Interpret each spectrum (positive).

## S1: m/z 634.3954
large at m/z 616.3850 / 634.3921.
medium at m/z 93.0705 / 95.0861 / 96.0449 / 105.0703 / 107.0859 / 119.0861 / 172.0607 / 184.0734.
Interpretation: Unassigned. It comes off at 7.4 min.

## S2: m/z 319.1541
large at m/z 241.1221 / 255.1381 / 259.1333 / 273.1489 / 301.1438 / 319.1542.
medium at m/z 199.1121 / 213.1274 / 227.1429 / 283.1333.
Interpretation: Composition C18H23O5+; not identified further. It comes off at 7.0 min.

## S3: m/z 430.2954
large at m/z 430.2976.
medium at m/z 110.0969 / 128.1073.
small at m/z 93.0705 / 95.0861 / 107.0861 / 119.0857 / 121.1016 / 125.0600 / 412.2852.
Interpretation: Composition C26H40NO4+; not identified further. It comes off at 7.0 min.

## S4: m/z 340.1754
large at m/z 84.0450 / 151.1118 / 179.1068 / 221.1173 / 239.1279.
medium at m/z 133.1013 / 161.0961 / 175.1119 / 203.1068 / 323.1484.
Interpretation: Composition C17H26NO6+; not identified further. It comes off at 6.3 min.

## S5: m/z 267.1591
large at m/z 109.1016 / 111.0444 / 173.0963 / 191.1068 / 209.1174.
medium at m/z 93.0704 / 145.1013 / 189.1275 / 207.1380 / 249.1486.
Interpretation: Fragment formulas: 209.1174 C12H17O3+, 111.0444 C6H7O2+. Composition C15H23O4+; not identified further. It comes off at 6.6 min.

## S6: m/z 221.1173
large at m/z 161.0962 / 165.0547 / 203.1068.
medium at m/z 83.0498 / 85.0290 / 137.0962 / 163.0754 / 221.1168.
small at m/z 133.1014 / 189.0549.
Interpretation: Main product ions: 203.1068 C13H15O2+, 165.0547 C9H9O3+, 163.0754 C10H11O2+, 161.0962 C11H13O+, 137.0962 C9H13O+, 85.0290 C4H5O2+. Composition C13H17O3+; not identified further. It comes off at 6.6 min.

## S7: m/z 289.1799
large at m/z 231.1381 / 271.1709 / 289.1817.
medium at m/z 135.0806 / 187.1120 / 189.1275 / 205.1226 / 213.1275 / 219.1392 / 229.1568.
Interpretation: Composition C18H25O3+; not identified further. It comes off at 7.2 min.

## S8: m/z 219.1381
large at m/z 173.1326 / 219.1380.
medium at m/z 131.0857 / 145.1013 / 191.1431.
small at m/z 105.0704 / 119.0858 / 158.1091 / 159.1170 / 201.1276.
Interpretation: Composition C14H19O2+; not identified further. It comes off at 7.8 min.

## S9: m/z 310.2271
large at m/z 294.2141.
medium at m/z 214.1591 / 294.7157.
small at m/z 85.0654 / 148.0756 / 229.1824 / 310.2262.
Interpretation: No confident match or formula. It comes off at 7.5 min.

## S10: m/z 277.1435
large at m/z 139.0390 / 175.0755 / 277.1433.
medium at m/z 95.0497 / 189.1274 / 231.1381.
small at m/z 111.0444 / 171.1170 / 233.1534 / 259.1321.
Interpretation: Composition C16H21O4+; not identified further. It comes off at 7.4 min.

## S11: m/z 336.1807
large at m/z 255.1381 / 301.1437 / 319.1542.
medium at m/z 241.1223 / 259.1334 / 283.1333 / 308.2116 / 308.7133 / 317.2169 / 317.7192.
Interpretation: Peaks explained: 319.1542 C18H23O5+, 301.1437 C18H21O4+, 255.1381 C17H19O2+. Ion C18H26NO5+, likely [M+NH4]+ of C18H22O5; structure open. It comes off at 7.0 min.

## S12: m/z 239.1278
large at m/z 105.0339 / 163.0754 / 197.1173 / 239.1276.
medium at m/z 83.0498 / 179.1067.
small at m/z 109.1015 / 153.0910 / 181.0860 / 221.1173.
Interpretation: Ion C13H19O4+, likely [M+H]+ of C13H18O4; structure open. Likely class: Benzene and substituted derivatives. It comes off at 7.5 min.

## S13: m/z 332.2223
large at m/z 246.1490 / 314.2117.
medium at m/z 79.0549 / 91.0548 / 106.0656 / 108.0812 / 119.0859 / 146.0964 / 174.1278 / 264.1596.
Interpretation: Composition C20H30NO3+; not identified further. It comes off at 7.1 min.

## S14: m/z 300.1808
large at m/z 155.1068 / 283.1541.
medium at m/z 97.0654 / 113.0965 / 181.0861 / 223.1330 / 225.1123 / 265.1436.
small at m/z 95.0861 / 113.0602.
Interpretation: Fragment formulas: 283.1541 C15H23O5+, 265.1436 C15H21O4+, 155.1068 C9H15O2+, 113.0965 C7H13O+. Ion C15H26NO5+, likely [M+NH4]+ of C15H22O5; structure open. It comes off at 6.5 min.

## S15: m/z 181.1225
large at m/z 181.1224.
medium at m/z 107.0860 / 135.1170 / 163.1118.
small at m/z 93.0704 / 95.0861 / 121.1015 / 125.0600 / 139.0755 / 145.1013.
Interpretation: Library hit: Dihydroactinidiolide; C11H16O2; [M+H]+; C1CCC(C)(C)C2=CC(=O)OC12C. It comes off at 7.8 min.

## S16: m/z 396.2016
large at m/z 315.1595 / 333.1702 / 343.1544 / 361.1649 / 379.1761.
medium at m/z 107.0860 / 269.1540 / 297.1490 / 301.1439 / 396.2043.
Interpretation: Peaks explained: 379.1761 C20H27O7+, 361.1649 C20H25O6+. Ion C20H30NO7+, likely [M+NH4]+ of C20H26O7; structure open. It comes off at 6.7 min.

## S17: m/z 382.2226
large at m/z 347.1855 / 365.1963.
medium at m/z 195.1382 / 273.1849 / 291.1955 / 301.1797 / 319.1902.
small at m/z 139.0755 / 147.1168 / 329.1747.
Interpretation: Ion C20H32NO6+, likely [M+NH4]+ of C20H28O6; structure open. It comes off at 8.0 min.

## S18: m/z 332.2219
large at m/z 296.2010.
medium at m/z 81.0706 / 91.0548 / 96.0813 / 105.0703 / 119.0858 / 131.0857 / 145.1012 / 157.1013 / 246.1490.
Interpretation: Composition C20H30NO3+; not identified further. It comes off at 7.7 min.

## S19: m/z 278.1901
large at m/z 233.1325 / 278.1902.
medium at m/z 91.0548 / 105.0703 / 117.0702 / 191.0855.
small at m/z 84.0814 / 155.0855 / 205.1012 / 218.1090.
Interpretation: Composition C20H24N+; not identified further. It comes off at 7.4 min.

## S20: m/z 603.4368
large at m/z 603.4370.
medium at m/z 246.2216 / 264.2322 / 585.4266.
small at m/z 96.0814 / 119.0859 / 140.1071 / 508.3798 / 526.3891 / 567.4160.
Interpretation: Composition C35H59N2O6+; not identified further. It comes off at 7.5 min.

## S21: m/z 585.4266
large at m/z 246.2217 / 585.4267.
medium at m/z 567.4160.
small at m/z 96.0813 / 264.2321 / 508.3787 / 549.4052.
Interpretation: Composition C35H57N2O5+; not identified further. It comes off at 7.6 min.

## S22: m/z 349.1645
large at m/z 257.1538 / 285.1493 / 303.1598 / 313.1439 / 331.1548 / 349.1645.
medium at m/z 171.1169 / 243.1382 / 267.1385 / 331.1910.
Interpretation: Ion C19H25O6+, likely [M+H]+ of C19H24O6; structure open. It comes off at 6.6 min.

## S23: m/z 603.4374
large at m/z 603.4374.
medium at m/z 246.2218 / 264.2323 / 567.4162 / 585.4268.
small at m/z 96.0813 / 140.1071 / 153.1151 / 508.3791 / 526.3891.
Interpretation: Composition C35H59N2O6+; not identified further. It comes off at 7.0 min.

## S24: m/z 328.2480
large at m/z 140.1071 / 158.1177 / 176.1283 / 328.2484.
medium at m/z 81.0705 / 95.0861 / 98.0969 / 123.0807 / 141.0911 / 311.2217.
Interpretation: Fragments: 176.1283 C8H18NO3+, 158.1177 C8H16NO2+. [M+H]+ of C18H33NO4; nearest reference CC(C)CC1NC(=O)CCCCCCCC(C)OC(=O)CC1O, or a close isomer. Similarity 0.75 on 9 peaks. It comes off at 7.9 min.

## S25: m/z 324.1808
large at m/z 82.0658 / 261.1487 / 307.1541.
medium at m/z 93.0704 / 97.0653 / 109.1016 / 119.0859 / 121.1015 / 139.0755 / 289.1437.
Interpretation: Composition C17H26NO5+; not identified further. It comes off at 6.9 min.

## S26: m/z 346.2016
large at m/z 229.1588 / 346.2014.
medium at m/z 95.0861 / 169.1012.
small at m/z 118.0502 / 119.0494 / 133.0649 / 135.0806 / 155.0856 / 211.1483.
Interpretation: Composition C20H28NO4+; not identified further. It comes off at 6.5 min.

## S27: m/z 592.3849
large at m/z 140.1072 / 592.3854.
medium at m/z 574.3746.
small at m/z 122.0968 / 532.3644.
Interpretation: Composition C33H54NO8+; not identified further. It comes off at 7.0 min.

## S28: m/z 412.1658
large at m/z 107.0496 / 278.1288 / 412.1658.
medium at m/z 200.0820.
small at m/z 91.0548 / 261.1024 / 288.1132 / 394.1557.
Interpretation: Fragment formulas: 278.1288 C17H16N3O+, 107.0496 C7H7O+. Coelenteramide, C25H21N3O3, [M+H]+, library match (level 2). SMILES OC(Cc1ccc(O)cc1)=Nc1ncc(-c2ccc(O)cc2)nc1Cc1ccccc1. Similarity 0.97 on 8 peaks. It comes off at 7.9 min.

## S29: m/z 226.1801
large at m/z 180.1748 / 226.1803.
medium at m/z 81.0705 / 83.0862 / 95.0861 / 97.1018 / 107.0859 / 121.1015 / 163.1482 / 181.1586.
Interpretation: Level 3: related to the [M+H-H2O]+ ion of Brassylic acid, O=C(O)CCCCCCCCCCCC(=O)O, with +HN -O (-0.9840 Da). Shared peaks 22, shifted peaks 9. Ion formula C13H24NO2+. Likely change: O replaced by NH (such as acid to amide). The formula is firmer than the structure. It comes off at 7.4 min.

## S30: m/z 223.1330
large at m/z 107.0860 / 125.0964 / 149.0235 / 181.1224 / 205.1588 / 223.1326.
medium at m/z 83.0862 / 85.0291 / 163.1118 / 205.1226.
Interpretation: Composition C13H19O3+; not identified further. It comes off at 7.9 min.

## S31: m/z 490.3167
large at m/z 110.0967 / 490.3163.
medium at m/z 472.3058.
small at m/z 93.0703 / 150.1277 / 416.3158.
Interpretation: Peaks explained: 110.0967 C7H12N+, 93.0703 C7H9+. Composition C28H44NO6+; not identified further. It comes off at 7.0 min.
Possible structures for C28H43NO6 [M+H]+ (probability): Borrelidin, CC1CC(C)CC(C)C(O)C(C#N)=CC=CCC(C2CCCC2C(=O)O)OC(=O)CC(O)C(C)C1 (0.14) | not listed (0.86)

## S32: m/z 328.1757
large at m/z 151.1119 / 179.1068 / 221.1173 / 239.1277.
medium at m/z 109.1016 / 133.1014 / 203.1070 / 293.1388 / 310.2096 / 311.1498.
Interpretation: Main product ions: 239.1277 C13H19O4+, 221.1173 C13H17O3+, 179.1068 C11H15O2+. Composition C16H26NO6+; not identified further. It comes off at 7.1 min.

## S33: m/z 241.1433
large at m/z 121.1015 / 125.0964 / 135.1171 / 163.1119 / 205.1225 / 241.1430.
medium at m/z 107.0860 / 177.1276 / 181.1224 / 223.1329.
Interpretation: Ion C13H21O4+, likely [M+H]+ of C13H20O4; structure open. It comes off at 8.0 min.

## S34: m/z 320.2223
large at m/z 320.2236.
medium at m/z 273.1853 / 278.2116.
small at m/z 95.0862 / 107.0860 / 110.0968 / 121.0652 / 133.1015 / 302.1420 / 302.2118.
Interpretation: Composition C19H30NO3+; not identified further. It comes off at 6.5 min.
Possible structures for C19H26O3 [M+NH4]+ (probability): 19-hydroxyandrost-4-ene-3,17-dione, CC12CCC3C(CCC4=CC(=O)CCC43CO)C1CCC2=O (0.12) | not listed (0.88)

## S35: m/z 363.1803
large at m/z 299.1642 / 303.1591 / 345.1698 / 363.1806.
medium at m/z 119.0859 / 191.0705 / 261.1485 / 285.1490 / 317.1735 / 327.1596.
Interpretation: Ion C20H27O6+, likely [M+H]+ of C20H26O6; structure open. It comes off at 7.2 min.

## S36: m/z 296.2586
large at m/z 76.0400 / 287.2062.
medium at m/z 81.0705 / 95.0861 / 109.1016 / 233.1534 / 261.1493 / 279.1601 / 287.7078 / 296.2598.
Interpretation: Composition C18H34NO2+; not identified further. It comes off at 7.2 min.

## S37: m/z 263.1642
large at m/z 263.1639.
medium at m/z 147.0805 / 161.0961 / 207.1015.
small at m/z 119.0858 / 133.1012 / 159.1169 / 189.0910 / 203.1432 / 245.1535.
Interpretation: Composition C16H23O3+; not identified further. It comes off at 7.6 min.

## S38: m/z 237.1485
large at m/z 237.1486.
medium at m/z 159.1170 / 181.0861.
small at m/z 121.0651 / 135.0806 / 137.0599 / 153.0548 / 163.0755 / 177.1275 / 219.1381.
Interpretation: Ion C14H21O3+, likely [M+H]+ of C14H20O3; structure open. It comes off at 6.7 min.

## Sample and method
Source given for the study: environmental samples
MS platform: Q Exactive
Preparation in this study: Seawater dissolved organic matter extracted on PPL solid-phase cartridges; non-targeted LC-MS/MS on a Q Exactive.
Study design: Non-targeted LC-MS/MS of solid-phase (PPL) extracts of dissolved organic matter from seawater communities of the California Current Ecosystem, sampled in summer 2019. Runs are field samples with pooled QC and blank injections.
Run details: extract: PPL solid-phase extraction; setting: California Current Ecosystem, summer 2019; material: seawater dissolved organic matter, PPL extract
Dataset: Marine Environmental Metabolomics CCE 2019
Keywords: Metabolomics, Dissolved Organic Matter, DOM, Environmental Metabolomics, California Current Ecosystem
